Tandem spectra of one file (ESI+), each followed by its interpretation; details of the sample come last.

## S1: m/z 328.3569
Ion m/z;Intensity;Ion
98.9842;0.112;
174.9920;0.057;
176.9896;0.029;
251.0007;0.030;
252.9970;0.044;
282.3154;0.083;C19H40N+
310.3105;0.028;
310.3467;0.661;C21H44N+
311.2975;0.042;
328.3564;1.000;C21H46NO+ precursor
Annotation: Likely formula C21H45NO ([M+H]+, ion C21H46NO+). Confidence 0.98. Observed at 4.0 min.

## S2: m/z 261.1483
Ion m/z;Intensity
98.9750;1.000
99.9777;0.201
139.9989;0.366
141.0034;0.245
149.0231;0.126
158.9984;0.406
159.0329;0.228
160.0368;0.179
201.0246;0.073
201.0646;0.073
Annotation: No confident match or formula. Observed at 4.1 min.

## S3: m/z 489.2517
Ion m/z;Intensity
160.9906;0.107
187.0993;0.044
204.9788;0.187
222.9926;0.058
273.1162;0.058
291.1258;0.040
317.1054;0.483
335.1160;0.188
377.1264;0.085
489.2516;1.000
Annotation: Unknown. Observed at 4.1 min.

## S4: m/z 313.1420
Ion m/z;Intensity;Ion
65.0393;0.050;C5H5+
91.0547;0.793;C7H7+
121.0303;0.033;
149.0222;1.000;C8H5O3+
205.0853;0.203;C12H13O3+
313.1407;0.157;C19H21O4+ precursor
Annotation: Benzyl butyl phthalate, CCCCOC(=O)c1ccccc1C(=O)OCc1ccccc1 or a close isomer (C19H20O4, [M+H]+). Confidence 0.96. Observed at 4.2 min.
Candidates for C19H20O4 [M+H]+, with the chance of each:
  Benzyl butyl phthalate, CCCCOC(=O)c1ccccc1C(=O)OCc1ccccc1: 42%
  other: 58%

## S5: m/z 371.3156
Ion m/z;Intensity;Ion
57.0714;0.053;
71.0874;0.053;
83.0505;0.040;
101.0597;0.210;C5H9O2+
111.0443;0.258;C6H7O2+
129.0541;1.000;C6H9O3+
147.0638;0.301;C6H11O4+
241.1794;0.282;C14H25O3+
259.1901;0.310;C14H27O4+
371.3153;0.667;C22H43O4+ precursor
Annotation: Likely formula C22H42O4 ([M+H]+, ion C22H43O4+). Confidence 0.99. Observed at 4.2 min.
Candidates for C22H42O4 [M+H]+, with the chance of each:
  Di(2-ethylhexyl) adipate, CCCCC(CC)COC(=O)CCCCC(=O)OCC(CC)CCCC: 30%
  Dioctyl adipate, CCCCCCCCOC(=O)CCCCC(=O)OCCCCCCCC: 12%
  bis(6-methylheptyl) hexanedioate, CC(C)CCCCCOC(=O)CCCCC(=O)OCCCCCC(C)C: 4%
  other: 54%

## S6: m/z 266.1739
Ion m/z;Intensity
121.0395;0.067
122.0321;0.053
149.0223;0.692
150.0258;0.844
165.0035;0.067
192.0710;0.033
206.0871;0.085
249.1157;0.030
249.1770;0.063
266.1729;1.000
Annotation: Unassigned. Observed at 4.3 min.

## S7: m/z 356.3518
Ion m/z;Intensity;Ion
88.1146;0.045;
253.1439;0.057;
268.3020;0.034;
270.2778;0.114;C17H36NO+
308.3312;0.033;C21H42N+
310.3467;0.053;C21H44N+
326.3411;0.089;C21H44NO+
338.3425;0.100;C22H44NO+
339.3268;0.077;C22H43O2+
356.3508;1.000;C22H46NO2+ precursor
Annotation: Likely formula C22H45NO2 ([M+H]+, ion C22H46NO2+). Confidence 0.96. Observed at 4.4 min.

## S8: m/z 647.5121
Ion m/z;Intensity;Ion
184.0720;0.430;C5H15NO4P+
587.9050;0.014;
629.5005;0.028;C35H70N2O5P+
645.4318;0.016;
647.5111;1.000;C35H72N2O6P+ precursor
Annotation: SM 30:1;O2, C35H71N2O6P, [M+H]+; sphingomyelin by its class-specific fragments. Sum composition; the individual chains are not resolved. Observed at 4.4 min.

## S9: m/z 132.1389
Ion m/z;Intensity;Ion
58.0680;0.140;
72.0829;0.028;
73.0420;0.046;
86.0970;0.895;C5H12N+
90.0921;0.050;C4H12NO+
100.1114;0.048;C6H14N+
114.1279;0.049;C7H16N+
115.0859;0.131;
115.1351;0.031;
132.1376;1.000;C7H18NO+ precursor
Annotation: Likely formula C7H17NO ([M+H]+, ion C7H18NO+). Confidence 0.92. Observed at 4.4 min.

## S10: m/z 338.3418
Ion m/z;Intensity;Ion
57.0721;0.025;
69.0705;0.040;C5H9+
83.0859;0.049;C6H11+
97.1011;0.033;C7H13+
121.1008;0.027;C9H13+
135.1157;0.038;C10H15+
149.1316;0.028;C11H17+
303.3043;0.104;C22H39+
321.3149;0.190;C22H41O+
338.3419;1.000;C22H44NO+ precursor
Annotation: [M+H]+ of FA 22:1 amide, C22H43NO; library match, given at the level the spectrum supports. Double-bond position and branching are not determined. Observed at 4.5 min.

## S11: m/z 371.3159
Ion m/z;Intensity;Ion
57.0711;0.075;
101.0594;0.234;C5H9O2+
111.0440;0.205;C6H7O2+
129.0535;1.000;C6H9O3+
143.0693;0.071;C7H11O3+
147.0643;0.332;C6H11O4+
241.1791;0.151;C14H25O3+
259.1887;0.379;C14H27O4+
353.3598;0.152;
371.3134;0.504;C22H43O4+ precursor
Annotation: Likely formula C22H42O4 ([M+H]+, ion C22H43O4+). Likely class: Fatty Acyls. Confidence 0.97. Observed at 4.6 min.
Candidates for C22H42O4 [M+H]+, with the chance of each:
  Di(2-ethylhexyl) adipate, CCCCC(CC)COC(=O)CCCCC(=O)OCC(CC)CCCC: 30%
  Dioctyl adipate, CCCCCCCCOC(=O)CCCCC(=O)OCCCCCCCC: 12%
  bis(6-methylheptyl) hexanedioate, CC(C)CCCCCOC(=O)CCCCC(=O)OCCCCCC(C)C: 4%
  other: 54%

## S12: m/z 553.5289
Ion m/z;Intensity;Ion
279.2797;0.071;C18H35N2+
280.2630;0.175;C18H34NO+
281.2928;0.086;C18H37N2+
282.2770;0.269;C18H36NO+
297.2932;0.137;
298.2746;0.093;C18H36NO2+
299.3032;0.103;C18H39N2O+
495.3030;0.075;
535.5204;0.525;C34H67N2O2+
553.5273;1.000;C34H69N2O3+ precursor
Annotation: Likely formula C34H68N2O3 ([M+H]+, ion C34H69N2O3+). Confidence 0.96. Observed at 4.6 min.
Candidates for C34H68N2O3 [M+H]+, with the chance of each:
  CCCCCCCCCCCCCCCC(=O)NCCNC(=O)CCCCCCCCCCCCCCCO (in silico): 13%
  CCCCCCCCCCCCCCCC(=O)NCCNC(=O)CC(O)CCCCCCCCCCCCC (in silico): 4%
  other: 83%

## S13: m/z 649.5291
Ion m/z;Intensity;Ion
184.0717;0.516;C5H15NO4P+
649.5261;1.000;C35H74N2O6P+ precursor
Annotation: SM 30:0;O2, C35H73N2O6P, [M+H]+; sphingomyelin by its class-specific fragments. Sum composition; the individual chains are not resolved. Observed at 4.7 min.

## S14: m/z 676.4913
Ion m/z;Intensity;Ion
184.0722;0.348;C5H15NO4P+
284.3304;0.257;C19H42N+
285.3344;0.322;
286.3372;0.128;
616.2941;0.015;
676.4904;1.000;C36H71NO8P+ precursor
Annotation: Level 3: PC 28:1 | C36H70NO8P | [M+H]+. Observed at 4.7 min.

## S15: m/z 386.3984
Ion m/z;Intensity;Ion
60.0455;0.035;
67.0550;0.037;C5H7+
79.0544;0.034;C6H7+
81.0701;0.026;C6H9+
91.0535;0.036;
131.0847;0.028;
338.3781;0.084;C23H48N+
350.3769;0.068;C24H48N+
368.3879;0.522;C24H50NO+
386.3987;1.000;C24H52NO2+ precursor
Annotation: Best ion formula, uncertain: C24H52NO2+. Confidence 0.76. Observed at 5.0 min.

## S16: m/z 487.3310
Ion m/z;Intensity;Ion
88.1117;0.051;
263.0807;0.269;C14H16O3P+
319.1442;0.430;C18H24O3P+
368.3986;0.051;
375.2070;1.000;C22H32O3P+
386.3979;0.098;
426.9669;0.055;
427.0383;0.041;
431.2693;0.521;C26H40O3P+
457.2048;0.043;
Annotation: Likely formula C30H47O3P ([M+H]+, ion C30H48O3P+). Confidence 0.97. Observed at 5.1 min.
Candidates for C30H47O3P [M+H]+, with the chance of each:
  CCP(=O)(Oc1ccc(C(C)(C)C)cc1C(C)(C)C)Oc1ccc(C(C)(C)C)cc1C(C)(C)C (in silico): 8%
  bis(2,4-ditert-butyl-6-methylphenyl) hydrogen phosphite, Cc1cc(C(C)(C)C)cc(C(C)(C)C)c1OP(O)Oc1c(C)cc(C(C)(C)C)cc1C(C)(C)C: 6%
  bis(2,4-ditert-butylphenyl) ethyl phosphite, CCOP(Oc1ccc(C(C)(C)C)cc1C(C)(C)C)Oc1ccc(C(C)(C)C)cc1C(C)(C)C: 4%
  bis(2,6-ditert-butyl-4-methylphenyl) hydrogen phosphite, Cc1cc(C(C)(C)C)c(OP(O)Oc2c(C(C)(C)C)cc(C)cc2C(C)(C)C)c(C(C)(C)C)c1: 4%
  other: 78%

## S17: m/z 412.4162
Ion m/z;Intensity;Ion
60.0441;0.024;C2H6NO+
60.0483;0.015;
83.0868;0.014;
364.3955;0.030;
376.3946;0.084;C26H50N+
394.4026;0.458;C26H52NO+
395.2691;0.028;
395.3825;0.019;
395.3987;0.019;
412.4130;1.000;C26H54NO2+ precursor
Annotation: Likely formula C26H53NO2 ([M+H]+, ion C26H54NO2+). Confidence 0.96. Observed at 5.1 min.
Candidates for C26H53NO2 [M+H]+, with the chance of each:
  C8 Ceramine (d18:1/8:0), CCCCCCCCCCCCCC=CC(O)C(CO)NCCCCCCCC: 8%
  2-(2-hydroxyethylamino)tetracos-3-en-1-ol, CCCCCCCCCCCCCCCCCCCCC=CC(CO)NCCO: 3%
  other: 89%

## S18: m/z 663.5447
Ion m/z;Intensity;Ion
184.0721;0.485;C5H15NO4P+
575.5038;0.018;
663.5417;1.000;C36H76N2O6P+ precursor
Annotation: [M+H]+ of SM 31:0;O2, C36H75N2O6P (rule-based lipid annotation). Only the total of carbons and double bonds is known. Observed at 5.1 min.

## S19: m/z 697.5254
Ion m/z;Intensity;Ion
514.4580;0.233;
638.4509;0.355;C34H66NNaO6P+
697.5254;1.000;C37H75N2NaO6P+ precursor
Annotation: Lipid SM 32:1;O2 (C37H75N2O6P, [M+Na]+); chains and positions are not fixed. Confidence 0.97. Observed at 5.1 min.

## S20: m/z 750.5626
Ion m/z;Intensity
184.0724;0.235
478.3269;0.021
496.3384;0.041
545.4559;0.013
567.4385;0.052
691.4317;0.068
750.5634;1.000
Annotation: No annotation. Observed at 5.1 min.

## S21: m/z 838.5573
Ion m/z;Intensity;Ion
339.2885;0.838;C21H39O3+
385.2726;0.599;
649.5137;0.039;
655.4807;0.036;C41H68O4P+
698.5292;0.063;
779.4673;0.074;
785.5117;0.071;C46H74O8P+
803.5186;0.243;C46H76O9P+
821.5332;0.368;C46H78O10P+
838.5532;1.000;C46H81NO10P+ precursor
Annotation: Best ion formula, uncertain: C46H81NO10P+. Observed at 5.2 min.

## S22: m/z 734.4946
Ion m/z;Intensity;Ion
184.0726;0.031;
549.4866;1.000;C35H65O4+
734.4968;0.474;C38H73NO10P+ precursor
Annotation: The ion is C38H73NO10P+. Likely class: Glycerophospholipids. Confidence 1.00. Observed at 5.2 min.

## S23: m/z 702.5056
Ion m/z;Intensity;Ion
184.0724;0.549;C5H15NO4P+
185.0754;0.041;
312.3260;0.023;C20H42NO+
643.4216;0.018;
702.5071;1.000;C38H73NO8P+ precursor
Annotation: Level 3: PC 30:2 | C38H72NO8P | [M+H]+. Observed at 5.3 min.

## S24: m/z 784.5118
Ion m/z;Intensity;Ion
184.0721;0.046;
313.2733;0.082;C19H37O3+
599.5012;0.882;C39H67O4+
699.5402;0.049;
726.5019;0.030;
784.5120;1.000;C42H75NO10P+ precursor
Annotation: phosphatidylserine; PS 36:4; C42H74NO10P; [M+H]+. Sum composition; the individual chains are not resolved. Observed at 5.4 min.

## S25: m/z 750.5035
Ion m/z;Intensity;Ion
146.9808;0.019;C2H5NaO4P+
545.4580;0.032;
567.4382;0.192;
691.4316;0.189;C37H65NaO8P+
750.5062;1.000;C40H74NNaO8P+ precursor
Annotation: Likely formula C40H74NO8P ([M+Na]+, ion C40H74NNaO8P+). Confidence 0.98. Observed at 5.4 min.

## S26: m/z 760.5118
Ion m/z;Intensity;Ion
184.0719;0.182;
575.5024;1.000;C37H67O4+
700.5445;0.050;
760.5117;0.502;C40H75NO10P+ precursor
Annotation: Level 3: PS 34:2 | C40H74NO10P | [M+H]+. Observed at 5.4 min.

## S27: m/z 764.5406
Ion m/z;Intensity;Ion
184.0726;0.036;
339.2897;0.058;C21H39O3+
575.5030;1.000;C37H67O4+
579.5341;0.031;
623.5028;0.107;
705.4541;0.040;
706.5342;0.060;C38H77NO8P+
747.5131;0.102;C40H76O10P+
Annotation: Level 3: PG 34:2 | C40H75O10P | [M+NH4]+. Sum composition; the individual chains are not resolved. Observed at 5.4 min.

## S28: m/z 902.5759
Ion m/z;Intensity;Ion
339.2899;0.041;C21H39O3+
603.5389;0.048;
625.5206;1.000;
885.5509;0.159;C47H82O13P+
902.5746;0.210;C47H85NO13P+ precursor
Annotation: The ion is C47H85NO13P+. Confidence 1.00. Observed at 5.4 min.

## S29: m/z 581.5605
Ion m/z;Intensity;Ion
281.2955;0.079;C18H37N2+
282.2771;0.203;C18H36NO+
299.3031;0.105;C18H39N2O+
307.3116;0.082;C20H39N2+
308.2924;0.121;C20H38NO+
309.3266;0.052;C20H41N2+
310.3065;0.076;
325.3174;0.122;
563.5493;0.807;C36H71N2O2+
581.5588;1.000;C36H73N2O3+ precursor
Annotation: Likely formula C36H72N2O3 ([M+H]+, ion C36H73N2O3+). Confidence 0.98. Observed at 5.4 min.

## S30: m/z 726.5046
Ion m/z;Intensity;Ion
146.9812;0.037;C2H5NaO4P+
521.4554;0.055;
543.4378;0.138;
667.4313;0.194;C35H65NaO8P+
724.1579;0.007;
726.5047;1.000;C38H74NNaO8P+ precursor
Annotation: Lipid PC 30:1 (C38H74NO8P, [M+Na]+); chains and positions are not fixed. Confidence 0.98. Observed at 5.5 min.

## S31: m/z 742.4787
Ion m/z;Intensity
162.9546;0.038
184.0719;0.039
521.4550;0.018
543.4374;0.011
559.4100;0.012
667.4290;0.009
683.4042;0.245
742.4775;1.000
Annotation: No annotation. Observed at 5.5 min.

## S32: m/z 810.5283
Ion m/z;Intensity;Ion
339.2882;0.104;C21H39O3+
625.5186;1.000;
810.5280;0.721;C44H77NO10P+ precursor
Annotation: Fragments are those of a phosphatidylserine. Mass fits PS 38:5, C44H76NO10P, as [M+H]+. Observed at 5.5 min.

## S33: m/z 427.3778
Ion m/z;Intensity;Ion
57.0721;0.040;
71.0858;0.046;C5H11+
121.1014;0.120;C9H13+
139.1111;0.224;C9H15O+
185.1163;1.000;C10H17O3+
203.1273;0.186;
297.2435;0.116;
315.2511;0.147;
410.4049;0.042;
427.3788;0.590;C26H51O4+ precursor
Annotation: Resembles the [M+H]+ spectrum of Bis(2-ethylhexyl) nonanedioate (CCCCC(CC)COC(=O)CCCCCCCC(=O)OCC(CC)CCCC, m/z 413.3625); the precursor differs by +CH2. 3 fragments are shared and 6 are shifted. Formula C26H50O4, [M+H]+. The formula is firmer than the structure. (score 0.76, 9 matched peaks). Observed at 5.5 min.

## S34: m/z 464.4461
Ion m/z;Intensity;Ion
74.0990;0.070;
171.1372;0.061;C10H19O2+
236.2364;0.070;C16H30N+
252.2706;0.069;
264.2681;1.000;C18H34N+
282.2770;0.123;C18H36NO+
446.3705;0.147;
446.4352;0.124;C30H56NO+
447.4131;0.066;
464.4458;0.921;C30H58NO2+ precursor
Annotation: Cer 18:1;O2/12:0, C30H59NO3, [M+H-H2O]+; ceramide by its class-specific fragments. Double-bond positions are not determined. Observed at 5.5 min.

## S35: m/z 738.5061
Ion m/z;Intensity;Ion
146.9816;0.021;C2H5NaO4P+
184.0706;0.012;
533.4532;0.027;
555.4393;0.114;
596.4693;0.013;C38H62NO4+
597.4771;0.029;
679.4301;0.132;C36H65NaO8P+
679.4846;0.010;
726.5015;0.030;
738.5042;1.000;C39H74NNaO8P+ precursor
Annotation: Likely formula C39H74NO8P ([M+Na]+, ion C39H74NNaO8P+). Confidence 0.91. Observed at 5.5 min.

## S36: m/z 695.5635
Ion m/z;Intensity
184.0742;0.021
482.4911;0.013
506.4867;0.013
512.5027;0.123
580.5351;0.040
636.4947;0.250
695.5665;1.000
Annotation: Unknown. Observed at 5.6 min.

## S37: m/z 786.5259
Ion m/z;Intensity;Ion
184.0722;0.195;
601.5179;1.000;C39H69O4+
645.4854;0.037;
726.5054;0.060;C40H73NO8P+
728.5152;0.046;C40H75NO8P+
786.5305;0.268;C42H77NO10P+ precursor
Annotation: Level 3: PS 36:3 | C42H76NO10P | [M+H]+. Sum composition; the individual chains are not resolved. Observed at 5.6 min.

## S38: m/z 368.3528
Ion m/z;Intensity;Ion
282.3142;0.439;C19H40N+
308.3297;0.061;C21H42N+
324.3228;0.014;
326.3416;0.182;C21H44NO+
368.3503;1.000;C23H46NO2+ precursor
Annotation: The ion is C23H46NO2+. Confidence 0.98. Observed at 5.6 min.

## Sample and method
Organism or sample type: Homo sapiens
Sample: treatment: oleic acid; dose: 200 uM; medium: delipidated serum DMEM; genotype: GCKR P446L variant overexpression; time: 24 h; method: QTOF positive mode; material: cells; strain: Huh7 Lok cell line
Project: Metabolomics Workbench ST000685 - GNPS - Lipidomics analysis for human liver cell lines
